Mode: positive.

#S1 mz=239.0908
{"mz_values": [83.0125,91.0539,108.0566,119.0489,123.0801,147.0436,151.0750,179.0697,180.0731,198.1120], "intensity_values": [16,6,2,11,41,13,25,100,5,26], "label": ["C4H3O2+","C7H7+","","C8H7O+","C8H11O+","C9H7O2+ (loss of C3H8O3)","C9H11O2+ (loss of C3H4O3)","C10H11O3+ (loss of C2H4O2)","",""]}
Which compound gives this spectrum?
C12H15O5+; most likely C12H14O5 as [M+H]+. No structure assigned. Likely class: Pyrans. Confidence 0.99. RT 4.1 min.
Candidates for C12H14O5 [M+H]+, with the chance of each: 8-Acetoxy pestalopyrone, COc1cc(C(C)=CCOC(C)=O)oc(=O)c1 (0.05); Methyl convolvulopyrone, COC(=O)C(C)=Cc1cc(OC)c(C)c(=O)o1 (0.04); CC(=O)OCC=C(C)c1cc(O)c(C)c(=O)o1 (in silico) (0.03); none of these (0.88)

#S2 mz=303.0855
{"mz_values": [113.0594,213.0902,229.0853,239.0695,241.0848,257.0801,267.0643,285.0748,286.0782,303.0853], "intensity_values": [7,4,22,3,2,13,2,53,6,100], "label": ["C6H9O2+","C14H13O2+ (loss of C2H2O4)","C14H13O3+ (loss of C2H2O3)","C15H11O3+ (loss of CH2O2 + H2O)","C15H13O3+ (loss of CH2O3)","C15H13O4+ (loss of CH2O2)","C16H11O4+ (loss of 2 H2O)","C16H13O5+ (loss of H2O)","","C16H15O6+ precursor"]}
Best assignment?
C16H15O6+; most likely C16H14O6 as [M+H]+. No structure assigned. Confidence 0.94. RT 4.1 min.

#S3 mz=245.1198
{"mz_values": [97.0104,111.0260,121.1009,133.1008,167.0887,167.1060,205.0830,213.0955,227.1091,245.1194], "intensity_values": [10,10,12,12,100,18,36,9,48,24], "label": ["C5H5S+","C6H7S+","","C10H13+","C10H15S+ (loss of C2H6O3)","C10H15O2+ (loss of C2H6OS)","","","C12H19O2S+ (loss of H2O)","C12H21O3S+ precursor"]}
What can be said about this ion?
Composition C12H21O3S+; not identified further. Confidence 0.99. RT 4.1 min.

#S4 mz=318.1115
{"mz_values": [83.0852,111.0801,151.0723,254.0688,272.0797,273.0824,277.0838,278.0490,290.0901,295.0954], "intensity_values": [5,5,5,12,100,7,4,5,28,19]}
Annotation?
Unassigned. RT 4.1 min.

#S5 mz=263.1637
{"mz_values": [95.0488,95.0852,105.0696,133.1008,147.1163,151.0749,175.1111,195.1011,245.1530,263.1630], "intensity_values": [29,17,16,16,36,50,18,18,29,100], "label": ["C6H7O+","C7H11+","C8H9+","C10H13+","C11H15+","C9H11O2+","C12H15O+ (loss of C4H8O2)","C11H15O3+ (loss of C5H8)","C16H21O2+ (loss of H2O)","C16H23O3+ precursor"]}
What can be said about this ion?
Composition C16H23O3+; not identified further. Confidence 1.00. RT 4.1 min.
Candidates for C16H24O4 [M+H-H2O]+, with the chance of each: CC1CCCC=CC2CC(O)CC2C(O)C=CC(=O)O1 (0.28); none of these (0.72)

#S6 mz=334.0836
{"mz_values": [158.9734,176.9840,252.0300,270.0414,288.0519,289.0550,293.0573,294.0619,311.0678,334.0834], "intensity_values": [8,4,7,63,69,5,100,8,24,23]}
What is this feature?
Unassigned. RT 4.1 min.

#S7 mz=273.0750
{"mz_values": [199.0747,203.0697,217.0852,227.0695,231.0643,245.0801,255.0644,256.0677,258.0515,273.0750], "intensity_values": [7,2,3,16,3,11,46,4,2,100], "label": ["C13H11O2+ (loss of C2H2O3)","","C13H13O3+ (loss of C2O2)","C14H11O3+ (loss of CH2O2)","C13H11O4+ (loss of C2H2O)","C14H13O4+ (loss of CO)","C15H11O4+ (loss of H2O)","","","C15H13O5+ precursor"]}
Annotation?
Composition C15H13O5+; not identified further. Confidence 1.00. RT 4.2 min.

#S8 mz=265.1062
{"mz_values": [83.0488,127.0386,135.0437,139.0385,168.0774,188.0825,203.1060,204.1093,247.0956,265.1057], "intensity_values": [5,11,3,24,4,3,100,7,7,4], "label": ["C5H7O+","C6H7O3+","","C7H7O3+","","","C13H15O2+ (loss of CH2O3)","","C14H15O4+ (loss of H2O)","C14H17O5+ precursor"]}
Best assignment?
Composition C14H17O5+; not identified further. Confidence 1.00. RT 4.2 min.

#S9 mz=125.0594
{"mz_values": [71.0126,79.0540,81.0696,82.0729,83.0488,97.0281,97.0645,107.0487,107.0852,125.0593], "intensity_values": [13,100,57,21,13,13,32,11,15,37], "label": ["C3H3O2+ (loss of C4H6)","C6H7+ (loss of CH2O2)","C6H9+ (loss of CO2)","","C5H7O+ (loss of C2H2O)","C5H5O2+ (loss of C2H4)","C6H9O+ (loss of CO)","C7H7O+ (loss of H2O)","","C7H9O2+ precursor"]}
Best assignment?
Composition C7H9O2+; not identified further. Confidence 0.99. RT 4.2 min.

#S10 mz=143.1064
{"mz_values": [55.0544,71.0490,73.0646,83.0853,85.0645,97.1009,107.0852,125.0229,125.0957,143.1062], "intensity_values": [15,100,13,13,55,25,49,12,40,19], "label": ["C4H7+ (loss of C4H8O2)","C4H7O+ (loss of C4H8O)","C4H9O+ (loss of C4H6O)","C6H11+ (loss of C2H4O2)","C5H9O+ (loss of C3H6O)","C7H13+ (loss of CH2O2)","C8H11+ (loss of 2 H2O)","","C8H13O+ (loss of H2O)","C8H15O2+ precursor"]}
Which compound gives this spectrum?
Composition C8H15O2+; not identified further. Confidence 1.00. RT 4.2 min.

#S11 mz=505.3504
{"mz_values": [71.0490,107.0852,109.1009,125.0957,127.1114,143.1062,361.2511,379.2614,421.3088,469.3300], "intensity_values": [25,28,30,45,57,100,48,25,39,25], "label": ["C4H7O+","C8H11+","C8H13+","C8H13O+","C8H15O+","C8H15O2+","","","C29H41O2+ (loss of CH8O4)","C30H45O4+ (loss of 2 H2O)"]}
What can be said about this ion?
Composition C30H49O6+; not identified further. Confidence 1.00. RT 4.2 min.

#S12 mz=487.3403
{"mz_values": [71.0490,107.0852,109.1009,125.0957,127.1113,143.1062,259.1686,283.1686,451.3191,469.2728], "intensity_values": [31,42,44,60,59,100,30,32,31,69], "label": ["C4H7O+","C8H11+","C8H13+","C8H13O+","C8H15O+","C8H15O2+","C17H23O2+","C19H23O2+","C30H43O3+ (loss of 2 H2O)",""]}
Which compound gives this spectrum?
Composition C30H47O5+; not identified further. Confidence 1.00. RT 4.2 min.

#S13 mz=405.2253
{"mz_values": [71.0490,85.0282,95.0852,137.0594,175.0750,177.0895,189.0903,259.1686,283.1677,405.2283], "intensity_values": [19,28,12,100,12,21,14,25,12,39], "label": ["C4H7O+","C4H5O2+","C7H11+","C8H9O2+","C11H11O2+","C11H13O2+","C12H13O2+","C17H23O2+","C19H23O2+","C23H33O6+ precursor"]}
Annotation?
Composition C23H33O6+; not identified further. Confidence 0.90. RT 4.2 min.

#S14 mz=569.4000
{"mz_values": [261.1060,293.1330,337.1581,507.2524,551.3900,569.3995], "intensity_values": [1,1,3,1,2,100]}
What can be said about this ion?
Unassigned. RT 4.2 min.

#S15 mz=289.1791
{"mz_values": [95.0852,119.0852,133.1008,175.1476,200.1064,216.1375,244.1324,249.1090,271.0590,271.1684], "intensity_values": [48,74,45,54,47,42,84,69,60,100], "label": ["C7H11+","C9H11+","C10H13+","C13H19+","","","","","","C18H23O2+ (loss of H2O)"]}
Best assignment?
Composition C18H25O3+; not identified further. Confidence 0.94. RT 4.2 min.

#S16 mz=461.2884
{"mz_values": [85.0646,113.0593,272.0797,283.1685,385.2360,407.2565,420.1677,425.2669,443.2776,461.2878], "intensity_values": [70,59,41,45,85,48,52,64,100,83], "label": ["C5H9O+","C6H9O2+","","C19H23O2+","C24H33O4+ (loss of C3H8O2)","C27H35O3+ (loss of 3 H2O)","","C27H37O4+ (loss of 2 H2O)","C27H39O5+ (loss of H2O)","C27H41O6+ precursor"]}
What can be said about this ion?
Composition C27H41O6+; not identified further. Confidence 1.00. RT 4.3 min.

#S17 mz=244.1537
{"mz_values": [79.0540,81.0696,121.1008,125.0594,149.0956,167.0889,167.1061,185.1167,227.1089,227.1276], "intensity_values": [6,7,17,8,7,13,100,27,13,7], "label": ["C6H7+","C6H9+","","C7H9O2+","C10H13O+ (loss of C2H9NO3)","","C10H15O2+ (loss of C2H7NO2)","C10H17O3+ (loss of C2H5NO)","","C12H19O4+ (loss of NH3)"]}
Annotation?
C12H22NO4+; most likely C12H18O4 as [M+NH4]+. No structure assigned. Confidence 0.98. RT 4.3 min.

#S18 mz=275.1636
{"mz_values": [81.0696,95.0852,137.0593,153.0542,177.0905,201.0904,217.1216,257.0802,257.1528,275.1626], "intensity_values": [9,7,100,8,12,41,26,12,36,9], "label": ["C6H9+","C7H11+","C8H9O2+","C8H9O3+","C11H13O2+ (loss of C6H10O)","C13H13O2+ (loss of C4H10O)","C14H17O2+ (loss of C3H6O)","","C17H21O2+ (loss of H2O)","C17H23O3+ precursor"]}
Annotation?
Composition C17H23O3+; not identified further. Confidence 1.00. RT 4.3 min.

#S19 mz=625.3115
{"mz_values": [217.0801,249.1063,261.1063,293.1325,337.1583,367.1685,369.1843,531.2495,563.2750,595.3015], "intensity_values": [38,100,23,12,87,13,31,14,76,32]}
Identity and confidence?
Not annotated. RT 4.3 min.

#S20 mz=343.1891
{"mz_values": [81.0696,109.1009,147.1163,173.0954,187.1112,189.0904,213.1268,231.1373,232.1407,343.1894], "intensity_values": [3,4,4,3,10,4,15,100,8,18], "label": ["","","","","C13H15O+","","C15H17O+","C15H19O2+","","C21H27O4+ precursor"]}
Identity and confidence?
Composition C21H27O4+; not identified further. Confidence 0.99. RT 4.3 min.

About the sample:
Species: Alternaria
Acquired on: Q Exactive
Run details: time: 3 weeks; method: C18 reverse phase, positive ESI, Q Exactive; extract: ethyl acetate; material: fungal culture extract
Dataset: Chemical and Genetic Fungal Diversity
Accession: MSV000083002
